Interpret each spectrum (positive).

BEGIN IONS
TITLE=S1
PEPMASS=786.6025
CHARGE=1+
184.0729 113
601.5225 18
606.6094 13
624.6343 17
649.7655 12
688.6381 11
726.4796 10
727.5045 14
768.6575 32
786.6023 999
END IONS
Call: [M+H]+ of PC 36:2, C44H84NO8P (rule-based lipid annotation). Observed at 714 s.
Peaks:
- 786.6023: C44H85NO8P+ precursor
- 184.0729: C5H15NO4P+

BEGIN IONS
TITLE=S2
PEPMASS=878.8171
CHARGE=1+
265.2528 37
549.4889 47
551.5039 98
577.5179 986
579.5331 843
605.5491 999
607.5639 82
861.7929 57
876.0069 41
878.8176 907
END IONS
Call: Level 3: TG 52:1 | C55H104O6 | [M+NH4]+. Observed at 647 s.
Peaks:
- 878.8176: C55H108NO6+ precursor
- 861.7929: C55H105O6+ (loss of NH3)
- 607.5639: C39H75O4+
- 605.5491: C39H73O4+
- 579.5331: C37H71O4+
- 577.5179: C37H69O4+
- 551.5039: C35H67O4+
- 549.4889: C35H65O4+

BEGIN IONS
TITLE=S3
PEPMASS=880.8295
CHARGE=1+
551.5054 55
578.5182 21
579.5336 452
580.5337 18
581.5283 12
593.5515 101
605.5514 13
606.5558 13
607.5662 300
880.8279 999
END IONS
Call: Level 3: TG 52:0 | C55H106O6 | [M+NH4]+. Observed at 663 s.
Peaks:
- 880.8279: C55H110NO6+ precursor
- 607.5662: C39H75O4+
- 593.5515: C38H73O4+
- 580.5337: C36H70NO4+
- 579.5336: C37H71O4+
- 551.5054: C35H67O4+

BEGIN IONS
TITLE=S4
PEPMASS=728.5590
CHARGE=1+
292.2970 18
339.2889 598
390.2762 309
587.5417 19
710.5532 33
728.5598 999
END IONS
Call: Ion C41H79NO7P+, likely [M+H]+ of C41H78NO7P; structure open. Likely class: Glycerophospholipids. Observed at 642 s.
Peaks:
- 728.5598: C41H79NO7P+ precursor
- 710.5532: C41H77NO6P+ (loss of H2O)
- 390.2762: C20H41NO4P+
- 339.2889: C21H39O3+

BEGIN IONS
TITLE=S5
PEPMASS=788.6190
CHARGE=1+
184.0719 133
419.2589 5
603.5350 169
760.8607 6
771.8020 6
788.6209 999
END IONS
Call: Level 3: PC 36:1 | C44H86NO8P | [M+H]+. Sum composition; the individual chains are not resolved. Observed at 681 s.
Peaks:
- 788.6209: C44H87NO8P+ precursor
- 603.5350: C39H71O4+
- 184.0719: C9H12O4+•

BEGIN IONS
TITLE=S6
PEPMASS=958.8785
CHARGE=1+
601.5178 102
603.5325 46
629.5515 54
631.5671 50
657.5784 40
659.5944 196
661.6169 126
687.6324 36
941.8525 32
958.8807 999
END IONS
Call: [M+NH4]+ of TG 58:3, C61H112O6 (rule-based lipid annotation). Observed at 666 s.
Peaks:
- 958.8807: C61H116NO6+ precursor
- 941.8525: C61H113O6+ (loss of NH3)
- 687.6324: C45H83O4+
- 661.6169: C43H81O4+
- 659.5944: C43H79O4+
- 657.5784: C43H77O4+
- 631.5671: C41H75O4+
- 629.5515: C41H73O4+
- 603.5325: C39H71O4+
- 601.5178: C39H69O4+

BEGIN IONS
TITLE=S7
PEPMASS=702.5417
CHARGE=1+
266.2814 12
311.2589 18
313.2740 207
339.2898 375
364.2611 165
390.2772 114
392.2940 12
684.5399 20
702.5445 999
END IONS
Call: Ion C39H77NO7P+, likely [M+H]+ of C39H76NO7P; structure open. Likely class: Glycerophospholipids. Observed at 639 s.
Peaks:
- 702.5445: C39H77NO7P+ precursor
- 390.2772: C20H41NO4P+
- 339.2898: C21H39O3+
- 313.2740: C19H37O3+
- 311.2589: C19H35O3+

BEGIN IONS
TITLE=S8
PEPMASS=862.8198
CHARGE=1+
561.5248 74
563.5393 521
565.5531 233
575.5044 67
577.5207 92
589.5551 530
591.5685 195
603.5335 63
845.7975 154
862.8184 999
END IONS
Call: Tentative: TG O-52:2 (C55H104O5, [M+NH4]+). Compound class: ether triacylglycerol. Observed at 658 s.
Peaks:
- 862.8184: C55H108NO5+ precursor
- 845.7975: C55H105O5+ (loss of NH3)
- 591.5685: C39H75O3+
- 589.5551: C39H73O3+
- 563.5393: C37H71O3+
- 561.5248: C37H69O3+

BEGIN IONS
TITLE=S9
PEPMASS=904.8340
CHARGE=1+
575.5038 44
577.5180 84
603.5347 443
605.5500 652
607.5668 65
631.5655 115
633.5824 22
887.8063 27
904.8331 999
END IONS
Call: triacylglycerol; TG 54:2; C57H106O6; [M+NH4]+. Observed at 652 s.
Peaks:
- 904.8331: C57H110NO6+ precursor
- 887.8063: C57H107O6+ (loss of NH3)
- 631.5655: C41H75O4+
- 607.5668: C39H75O4+
- 605.5500: C39H73O4+
- 603.5347: C39H71O4+
- 577.5180: C37H69O4+
- 575.5038: C37H67O4+

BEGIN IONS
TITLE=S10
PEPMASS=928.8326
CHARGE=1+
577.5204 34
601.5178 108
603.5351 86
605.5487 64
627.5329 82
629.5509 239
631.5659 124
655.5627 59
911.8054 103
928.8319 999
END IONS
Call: triacylglycerol; TG 56:4; C59H106O6; [M+NH4]+. Observed at 642 s.
Peaks:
- 928.8319: C59H110NO6+ precursor
- 911.8054: C59H107O6+ (loss of NH3)
- 655.5627: C43H75O4+
- 631.5659: C41H75O4+
- 629.5509: C41H73O4+
- 627.5329: C41H71O4+
- 605.5487: C39H73O4+
- 603.5351: C39H71O4+
- 601.5178: C39H69O4+
- 577.5204: C37H69O4+

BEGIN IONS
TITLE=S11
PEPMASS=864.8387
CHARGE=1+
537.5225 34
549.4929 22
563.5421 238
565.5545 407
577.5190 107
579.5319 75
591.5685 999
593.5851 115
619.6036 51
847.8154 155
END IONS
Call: Best ion formula, uncertain: C55H110NO5+. Observed at 670 s.
Peaks:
- 847.8154: C55H107O5+ (loss of NH3)
- 619.6036: C41H79O3+
- 593.5851: C39H77O3+
- 591.5685: C39H75O3+
- 579.5319: C37H71O4+
- 565.5545: C37H73O3+
- 563.5421: C37H71O3+

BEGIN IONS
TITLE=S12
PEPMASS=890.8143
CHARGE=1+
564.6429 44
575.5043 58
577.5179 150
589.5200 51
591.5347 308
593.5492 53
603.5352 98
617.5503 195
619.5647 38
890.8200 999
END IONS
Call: [M+NH4]+ of TG 53:2, C56H104O6 (rule-based lipid annotation). Observed at 645 s.
Peaks:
- 890.8200: C56H108NO6+ precursor
- 619.5647: C40H75O4+
- 617.5503: C40H73O4+
- 603.5352: C39H71O4+
- 593.5492: C38H73O4+
- 591.5347: C38H71O4+
- 589.5200: C38H69O4+
- 577.5179: C37H69O4+
- 575.5043: C37H67O4+
- 564.6429: C39H82N+

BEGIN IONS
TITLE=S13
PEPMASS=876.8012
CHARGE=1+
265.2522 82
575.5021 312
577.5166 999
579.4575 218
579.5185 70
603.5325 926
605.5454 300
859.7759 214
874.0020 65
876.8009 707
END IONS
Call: [M+NH4]+ of TG 52:2, C55H102O6 (rule-based lipid annotation). Observed at 634 s.
Peaks:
- 876.8009: C55H106NO6+ precursor
- 859.7759: C55H103O6+ (loss of NH3)
- 603.5325: C39H71O4+
- 577.5166: C37H69O4+
- 575.5021: C37H67O4+
- 265.2522: C18H33O+

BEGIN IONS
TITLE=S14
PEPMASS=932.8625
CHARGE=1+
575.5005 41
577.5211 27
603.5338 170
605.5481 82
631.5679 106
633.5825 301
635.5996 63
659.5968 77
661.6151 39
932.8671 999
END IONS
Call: triacylglycerol; TG 56:2; C59H110O6; [M+NH4]+. Observed at 665 s.
Peaks:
- 932.8671: C59H114NO6+ precursor
- 661.6151: C43H81O4+
- 659.5968: C43H79O4+
- 635.5996: C41H79O4+
- 633.5825: C41H77O4+
- 631.5679: C41H75O4+
- 605.5481: C39H73O4+
- 603.5338: C39H71O4+
- 577.5211: C37H69O4+
- 575.5005: C37H67O4+

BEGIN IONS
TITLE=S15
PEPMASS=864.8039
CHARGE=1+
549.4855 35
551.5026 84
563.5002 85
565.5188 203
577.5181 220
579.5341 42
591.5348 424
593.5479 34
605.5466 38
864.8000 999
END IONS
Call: Lipid: TG 51:1 (C54H102O6, [M+NH4]+). Observed at 642 s.
Peaks:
- 864.8000: C54H106NO6+ precursor
- 605.5466: C39H73O4+
- 593.5479: C38H73O4+
- 591.5348: C38H71O4+
- 579.5341: C37H71O4+
- 577.5181: C37H69O4+
- 565.5188: C36H69O4+
- 563.5002: C36H67O4+
- 551.5026: C35H67O4+
- 549.4855: C35H65O4+

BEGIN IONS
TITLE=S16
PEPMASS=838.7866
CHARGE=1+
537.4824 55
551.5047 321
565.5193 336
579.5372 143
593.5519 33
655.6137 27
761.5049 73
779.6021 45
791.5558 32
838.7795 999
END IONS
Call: [M+NH4]+ of TG 49:0, C52H100O6 (rule-based lipid annotation). Observed at 642 s.
Peaks:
- 838.7795: C52H104NO6+ precursor
- 593.5519: C38H73O4+
- 579.5372: C37H71O4+
- 565.5193: C36H69O4+
- 551.5047: C35H67O4+

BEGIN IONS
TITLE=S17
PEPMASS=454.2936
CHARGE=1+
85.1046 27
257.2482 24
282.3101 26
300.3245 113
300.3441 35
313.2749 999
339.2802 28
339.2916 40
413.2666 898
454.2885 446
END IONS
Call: Level 3: LPE 16:0 | C21H44NO7P | [M+H]+. Observed at 641 s.
Peaks:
- 454.2885: C21H45NO7P+ precursor
- 413.2666: C19H42O7P+ (loss of C2H3N)
- 313.2749: C19H37O3+
- 300.3245: C19H42NO+

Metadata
Organism: Mus musculus
Sample metadata: material: dorsal root ganglia; time: 24 weeks of age; strain: C57BL/6; treatment: control diet
Study: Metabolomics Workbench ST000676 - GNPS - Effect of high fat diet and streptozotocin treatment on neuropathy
